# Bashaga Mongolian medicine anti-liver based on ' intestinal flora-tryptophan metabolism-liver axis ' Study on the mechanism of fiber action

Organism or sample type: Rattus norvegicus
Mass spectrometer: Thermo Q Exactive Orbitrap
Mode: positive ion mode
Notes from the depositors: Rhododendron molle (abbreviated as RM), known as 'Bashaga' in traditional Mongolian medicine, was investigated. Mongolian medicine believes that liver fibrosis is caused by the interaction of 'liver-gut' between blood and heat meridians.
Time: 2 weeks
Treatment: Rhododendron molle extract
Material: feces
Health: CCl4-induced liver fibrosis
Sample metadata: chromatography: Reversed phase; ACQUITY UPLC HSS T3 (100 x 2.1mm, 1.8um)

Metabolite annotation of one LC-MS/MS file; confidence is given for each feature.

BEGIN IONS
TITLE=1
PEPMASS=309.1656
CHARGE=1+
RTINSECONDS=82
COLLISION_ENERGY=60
56.050 11 C3H6N+
81.034 8 C5H5O+
82.066 11 C5H8N+
84.081 100 C5H10N+
128.071 10 C6H10NO2+
130.086 8 C6H12NO2+
225.123 10
273.144 6
END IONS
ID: [M+H]+ of C12H24N2O7. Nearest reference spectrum fructosyl-lysine, OC(C(O)CO)C(O)C(=O)CNCCCCC(N)C(=O)O; the fit is partial, so an isomer is as likely. Class: Organic acids and derivatives / Carboxylic acids and derivatives.

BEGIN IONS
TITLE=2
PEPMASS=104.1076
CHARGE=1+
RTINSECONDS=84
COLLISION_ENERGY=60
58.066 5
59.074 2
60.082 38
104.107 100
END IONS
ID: No confident match or formula.

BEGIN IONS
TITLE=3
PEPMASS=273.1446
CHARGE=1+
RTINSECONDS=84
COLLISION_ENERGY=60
56.050 9 C3H6N+
67.055 6 C5H7+
84.081 100 C5H10N+
130.086 14 C6H12NO2+
273.144 7 C12H21N2O5+ (precursor)
END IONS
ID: Composition C12H21N2O5+; not identified further. Class: Carboxylic acids and derivatives. (p = 0.98)

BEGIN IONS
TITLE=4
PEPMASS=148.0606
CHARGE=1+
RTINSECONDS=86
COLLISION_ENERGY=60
56.050 22 C3H6N+
71.930 7
84.045 100 C4H6NO+
97.008 7
102.055 12 C4H8NO2+
130.050 9 C5H8NO3+
END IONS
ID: Best structure, with high confidence: glutamic acid, NC(CCC(=O)O)C(=O)O (C5H9NO4, [M+H]+). Class: Carboxylic acids and derivatives. (p = 0.90).
Candidates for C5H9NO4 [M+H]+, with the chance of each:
- 0.90 glutamic acid, NC(CCC(=O)O)C(=O)O
- 0.10 none of these

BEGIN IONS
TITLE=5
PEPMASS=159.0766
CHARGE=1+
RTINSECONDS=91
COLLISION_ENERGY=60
55.935 5
56.943 25
70.066 100 C4H8N+
72.938 24
90.948 7
113.071 22 C5H9N2O+
113.964 20
114.055 4 C5H8NO2+
131.974 8
159.076 6 C6H11N2O3+ (precursor)
END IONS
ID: Composition C6H11N2O3+; not identified further. Class: Carboxylic acids and derivatives. (p = 1.00)

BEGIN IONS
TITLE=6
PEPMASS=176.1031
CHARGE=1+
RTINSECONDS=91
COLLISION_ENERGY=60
70.066 100 C4H8N+
113.071 20 C5H9N2O+
159.076 17 C6H11N2O3+
END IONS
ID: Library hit: Citrulline; C6H13N3O3; [M+H]+; C(=O)(O)C(N)CCCNC(N)=O. Class: Organic acids and derivatives / Carboxylic acids and derivatives.

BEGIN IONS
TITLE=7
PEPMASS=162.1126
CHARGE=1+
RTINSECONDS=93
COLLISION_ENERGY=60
57.936 25
58.066 100 C3H8N+
58.944 19
59.074 50
60.082 15 C3H10N+
72.938 4
75.946 13
85.029 9 C4H5O2+
102.092 5 C5H12NO+
103.039 9 C4H7O3+
114.956 6
115.964 4
116.972 47
117.980 13
132.967 5
162.113 90 C7H16NO3+ (precursor)
END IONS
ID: Composition C7H16NO3+; not identified further. (p = 1.00)

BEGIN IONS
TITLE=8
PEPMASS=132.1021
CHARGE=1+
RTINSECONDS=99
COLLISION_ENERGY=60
58.066 100 C3H8N+
59.074 66
72.938 25
90.948 5
132.102 87 C6H14NO2+ (precursor)
END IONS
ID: Composition C6H14NO2+; not identified further. (p = 1.00).
Candidates, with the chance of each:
- 0.38 Alanine betaine, CC(C(=O)[O-])[N+](C)(C)C as [M+H]+
- 0.05 Beta-alanine betaine, C[N+](C)(C)CCC(=O)[O-] as [M+H]+
- 0.05 (3-hydroxy-2-oxopropyl)-trimethylazanium, C[N+](C)(C)CC(=O)CO as [M]+
- 0.04 (1-hydroxy-2-oxopropyl)-trimethylazanium, CC(=O)C(O)[N+](C)(C)C as [M]+
- 0.48 none of these

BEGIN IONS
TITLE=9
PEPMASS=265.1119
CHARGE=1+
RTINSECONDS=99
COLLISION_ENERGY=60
54.035 5 C3H4N+
72.938 6
81.045 33 C4H5N2+
90.948 6
98.976 4
113.030 8
122.072 100 C6H8N3+ (piece *Cc1cnc(C)[nH]c1=N)
132.959 6
144.048 29 C6H10NOS+
174.969 4
END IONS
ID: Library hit: Thiamine; C12H17N4OS; [M]+; c1(=N)[nH]c(C)ncc1C[n+]1csc(CCO)c1C. Class: Diazines.

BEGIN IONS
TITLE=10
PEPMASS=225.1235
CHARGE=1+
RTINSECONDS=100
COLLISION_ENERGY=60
56.050 9 C3H6N+
67.055 8 C5H7+
84.081 100 C5H10N+
96.045 17 C5H6NO+
107.061 4 C6H7N2+
130.086 14 C6H12NO2+
135.092 5 C8H11N2+
225.123 9 C11H17N2O3+ (precursor)
END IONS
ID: Composition C11H17N2O3+; not identified further. Class: Carboxylic acids and derivatives. (p = 1.00).
Candidates, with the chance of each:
- 0.22 2-amino-6-(3-hydroxypyridin-1-ium-1-yl)hexanoic acid, NC(CCCC[n+]1cccc(O)c1)C(=O)O as [M]+
- 0.06 NC(CCCCn1ccc(=O)cc1)C(=O)O as [M+H]+ (in silico)
- 0.72 none of these

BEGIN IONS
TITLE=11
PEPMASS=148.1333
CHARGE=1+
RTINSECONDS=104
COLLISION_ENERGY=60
58.066 4 C3H8N+
60.082 35 C3H10N+
84.045 2
89.060 2
148.133 100 C7H18NO2+ (precursor)
END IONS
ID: Composition C7H18NO2+; not identified further. Class: Organonitrogen compounds. (p = 1.00).
Candidates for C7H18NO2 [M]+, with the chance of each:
- 0.14 2-(2-hydroxyethoxy)ethyl-trimethylazanium, C[N+](C)(C)CCOCCO
- 0.08 CC(O)C(O)C[N+](C)(C)C (in silico)
- 0.05 2,4-dihydroxybutyl(trimethyl)azanium, C[N+](C)(C)CC(O)CCO
- 0.73 none of these

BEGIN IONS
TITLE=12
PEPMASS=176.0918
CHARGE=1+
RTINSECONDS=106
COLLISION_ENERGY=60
55.055 6 C4H7+
55.935 31
56.050 4 C3H6N+
56.966 9
68.050 6 C4H6N+
69.034 20 C4H5O+
70.066 100 C4H8N+
71.050 5 C4H7O+
71.069 10
71.930 14
72.938 26
78.998 5
84.081 14 C5H10N+
86.061 5 C4H8NO+
87.045 67 C4H7O2+
90.056 7 C3H8NO2+
90.948 9
97.008 20
98.061 69 C5H8NO+
112.076 19 C6H10NO+
113.071 16
116.071 29 C5H10NO2+
116.107 5
125.003 9
128.951 9
130.086 10 C6H12NO2+
140.071 8 C7H10NO2+
146.961 8
159.076 10
176.092 23 C7H14NO4+ (precursor)
END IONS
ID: Likely formula C7H13NO4 ([M+H]+, ion C7H14NO4+). Class: Carboxylic acids and derivatives. (p = 0.96).
Candidates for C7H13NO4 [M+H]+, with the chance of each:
- 0.39 Spermidic acid, O=C(O)CCCNCCC(=O)O
- 0.61 none of these

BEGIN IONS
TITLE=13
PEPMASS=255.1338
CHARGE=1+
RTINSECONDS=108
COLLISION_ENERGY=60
56.050 11 C3H6N+
67.055 6 C5H7+
80.050 6 C5H6N+
84.081 100 C5H10N+
108.045 11 C6H6NO+
110.072 9
123.056 24 C6H7N2O+
126.055 17 C6H8NO2+
130.086 16 C6H12NO2+
255.134 4 C12H19N2O4+ (precursor)
END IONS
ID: Composition C12H19N2O4+; not identified further. Class: Carboxylic acids and derivatives. (p = 1.00).
Candidates, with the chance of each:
- 0.12 NC(CCCC[n+]1cc(O)cc(CO)c1)C(=O)O as [M]+
- 0.10 Pyridosine, Cc1cc(=O)c(O)cn1CCCCC(N)C(=O)O as [M+H]+
- 0.04 Cc1c(O)c(=O)ccn1CCCCC(N)C(=O)O as [M+H]+
- 0.74 none of these

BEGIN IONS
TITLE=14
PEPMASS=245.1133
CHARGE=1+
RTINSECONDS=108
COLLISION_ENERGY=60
51.941 4
56.050 10 C3H6N+
68.050 14 C4H6N+
70.029 3 C3H4NO+
70.066 33 C4H8N+
72.938 4
80.050 9 C5H6N+
82.066 11 C5H8N+
84.045 4 C4H6NO+
84.081 36 C5H10N+
86.061 5 C4H8NO+
94.066 9 C6H8N+
95.061 3 C5H7N2+
96.045 4 C5H6NO+
110.060 19 C6H8NO+
114.066 4
122.060 4 C7H8NO+
123.056 3 C6H7N2O+
124.040 4 C6H6NO2+
125.071 3 C6H9N2O+
132.077 5
136.063 4
137.071 38 C7H9N2O+
138.055 9 C7H8NO2+
149.071 10 C8H9N2O+
150.079 19 C8H10N2O+•
151.086 3
155.081 8 C7H11N2O2+
163.087 4 C9H11N2O+
166.074 3
183.076 4
184.084 10 C8H12N2O3+•
186.100 46
209.092 3
230.089 14
245.113 100 C10H17N2O5+ (precursor)
END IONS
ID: Best structure, with high confidence: palythine, COC1C(=N)CC(O)(CO)CC1=NCC(=O)O (C10H16N2O5, [M+H]+). Class: Carboxylic acids and derivatives. (p = 0.91).
Candidates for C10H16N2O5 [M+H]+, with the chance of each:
- 0.91 palythine, COC1C(=N)CC(O)(CO)CC1=NCC(=O)O
- 0.09 none of these

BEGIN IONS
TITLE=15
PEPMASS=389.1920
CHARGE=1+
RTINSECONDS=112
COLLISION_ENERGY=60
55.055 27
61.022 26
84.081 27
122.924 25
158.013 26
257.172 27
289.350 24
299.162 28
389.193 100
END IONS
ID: Unassigned.

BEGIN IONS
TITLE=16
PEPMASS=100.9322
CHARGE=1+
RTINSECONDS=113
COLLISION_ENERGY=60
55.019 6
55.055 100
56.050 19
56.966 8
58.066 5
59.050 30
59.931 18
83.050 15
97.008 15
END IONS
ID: Not annotated.

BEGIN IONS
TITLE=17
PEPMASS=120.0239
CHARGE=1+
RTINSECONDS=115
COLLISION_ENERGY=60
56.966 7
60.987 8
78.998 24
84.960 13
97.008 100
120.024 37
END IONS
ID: Not annotated.

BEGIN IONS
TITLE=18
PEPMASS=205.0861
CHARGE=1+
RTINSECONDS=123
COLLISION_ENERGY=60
55.935 10
57.071 11 C4H9+
65.039 52 C5H5+
72.938 11
90.948 4
93.034 5 C6H5O+
111.044 9 C6H7O2+
121.029 30 C7H5O2+
121.040 9
149.023 100 C8H5O3+
END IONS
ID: [M+H-H2O]+ of C12H14O4: Monobutyl phthalate, CCCCOC(=O)c1ccccc1C(=O)O, or an isomer much like it. Class: Benzene and substituted derivatives. (p = 0.91).
Candidates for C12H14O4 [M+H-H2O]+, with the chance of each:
- 0.47 Monobutyl phthalate, CCCCOC(=O)c1ccccc1C(=O)O
- 0.53 none of these
